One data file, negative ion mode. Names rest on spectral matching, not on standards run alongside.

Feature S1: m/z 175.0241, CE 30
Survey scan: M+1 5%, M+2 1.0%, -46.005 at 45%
Top, above 50% of base peak: 115.0026 [C4H3O4- (loss of C2H4O2)]
High, 20-50%: 59.0125 [C2H3O2-]	71.0126 [C3H3O2-]	87.0075 [C3H3O3- (loss of C3H4O3)]	175.0241 [precursor]
Assignment: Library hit: Ascorbic acid; C6H8O6; [M-H]-; O=C1OC(C(O)CO)C(O)=C1O. Could also be OCC(O)c1oc(O)c(O)c1O. Eluted at 90 s.

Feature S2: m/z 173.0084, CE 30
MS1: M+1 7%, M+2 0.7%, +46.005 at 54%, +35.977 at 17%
Top, above 50% of base peak: 71.0126 [C3H3O2-]	112.9869 [C4HO4- (loss of C2H4O2)]	142.9977 [C5H3O5- (loss of CH2O)]
High, 20-50%: 99.0076 [C4H3O3- (loss of C2H2O3)]
Mid, 5-20%: 59.0126 [C2H3O2- acetate or sugar cross-ring ion]	73.0280 [C3H5O2- (loss of C3O4)]	83.0127 [C4H3O2- (loss of C2H2O4)]	117.0183	124.9868	173.0083 [precursor]
Low, below 5%: 55.0175 [C3H3O-]	57.0332 [C3H5O-]	72.9917 [C2HO3-]	87.0074 [C3H3O3- (loss of C3H2O3)]	89.0231	111.0073 [C5H3O3- (loss of CH2O3)]	111.0802	115.0024 [C4H3O4- (loss of C2H2O2)]
Assignment: [M-H]- of Dehydroascorbic acid (C6H6O6); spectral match. O=C1OC(C(O)CO)C(=O)C1=O. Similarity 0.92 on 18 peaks. Eluted at 86 s.

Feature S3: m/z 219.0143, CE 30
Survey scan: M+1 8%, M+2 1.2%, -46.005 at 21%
Top, above 50% of base peak: 99.0076 [C4H3O3-]	129.0182 [C5H5O4- (loss of C2H2O4)]
High, 20-50%: 57.0333 [C3H5O-]	71.0125 [C3H3O2-]	85.0283 [C4H5O2-]	111.0075 [C5H3O3-]
Mid, 5-20%: 73.0281 [C3H5O2-]	83.0125 [C4H3O2-]	160.8410	219.0150 [precursor]
Low, below 5%: 173.0084 [C6H5O6- (loss of CH2O2)]
Assignment: The ion is C7H7O8-. Eluted at 91 s.

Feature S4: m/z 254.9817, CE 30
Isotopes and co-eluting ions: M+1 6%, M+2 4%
Top, above 50% of base peak: 175.0241 [C6H7O6- (loss of SO3)]
High, 20-50%: 254.9818 [precursor]
Mid, 5-20%: 115.0026 [C4H3O4-]
Low, below 5%: 71.0125 [C3H3O2-]	87.0076
Assignment: Likely formula C6H8O9S ([M-H]-, ion C6H7O9S-). Eluted at 87 s.
Possible structures for C6H8O9S [M-H]- (probability): ascorbic acid 2-sulfate, O=C1OC(C(O)CO)C(O)=C1OS(=O)(=O)O: 26% | Ascorbic acid 3-sulfate, O=C1OC(C(O)CO)C(OS(=O)(=O)O)=C1O: 8% | other: 66%

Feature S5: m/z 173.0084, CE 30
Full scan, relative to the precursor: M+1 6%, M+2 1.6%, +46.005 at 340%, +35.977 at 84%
Top, above 50% of base peak: 59.0125 [C2H3O2-]	71.0126 [C3H3O2-]	111.0804	117.0182 [C4H5O4- (loss of C2O2)]
High, 20-50%: 89.0231 [C3H5O3- (loss of C3O3)]	99.0076 [C4H3O3- (loss of C2H2O3)]	112.9876 [C4HO4- (loss of C2H4O2)]	112.9978
Mid, 5-20%: 72.9916 [C2HO3-]	73.0283 [C3H5O2- (loss of C3O4)]	83.0124 [C4H3O2- (loss of C2H2O4)]	97.0031	111.0074 [C5H3O3- (loss of CH2O3)]	128.8775	129.0911	142.9976 [C5H3O5- (loss of CH2O)]	173.0062 [precursor]
Low, below 5%: 57.0331	101.0584	107.8985	115.0025	140.0736
Assignment: The ion is C6H5O6-. Eluted at 94 s.

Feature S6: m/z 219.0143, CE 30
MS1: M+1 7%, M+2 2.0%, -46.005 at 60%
Top, above 50% of base peak: 99.0077 [C4H3O3-]	129.0183 [C5H5O4- (loss of C2H2O4)]	161.0475
High, 20-50%: 57.0333 [C3H5O-]	71.0125 [C3H3O2-]	85.0283 [C4H5O2-]	111.0078 [C5H3O3-]	160.0397	204.0536
Mid, 5-20%: 73.0283 [C3H5O2-]	83.0127 [C4H3O2-]	160.8415
Low, below 5%: 151.0831	174.0556
Assignment: The ion is C7H7O8-. Eluted at 88 s.

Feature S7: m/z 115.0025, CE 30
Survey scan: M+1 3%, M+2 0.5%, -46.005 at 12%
Top, above 50% of base peak: 71.0126 [C3H3O2- (loss of CO2)]
Mid, 5-20%: 87.0075 [C3H3O3- (loss of CO)]	115.0027 [precursor]
Low, below 5%: 97.9302
Assignment: The ion is C4H3O4-. Eluted at 89 s.

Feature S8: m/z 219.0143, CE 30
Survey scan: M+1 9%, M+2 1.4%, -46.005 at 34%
Top, above 50% of base peak: 71.0125 [C3H3O2-]	99.0077 [C4H3O3-]	111.0077 [C5H3O3-]	129.0183 [C5H5O4- (loss of C2H2O4)]
High, 20-50%: 57.0333 [C3H5O-]	85.0283 [C4H5O2-]
Mid, 5-20%: 72.9918 [C2HO3-]	73.0284 [C3H5O2-]	83.0126 [C4H3O2-]	145.0499	160.8415	173.0085 [C6H5O6- (loss of CH2O2)]
Low, below 5%: 68.9970	219.0146 [precursor]
Assignment: The ion is C7H7O8-. Eluted at 95 s.

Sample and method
Source: Arabidopsis thaliana
MS platform: Thermo Q Exactive HF hybrid Orbitrap
Material: plant tissue
Method: HILIC amide, negative mode
Project: Arabidopsis Nit1 knockout metabolomics
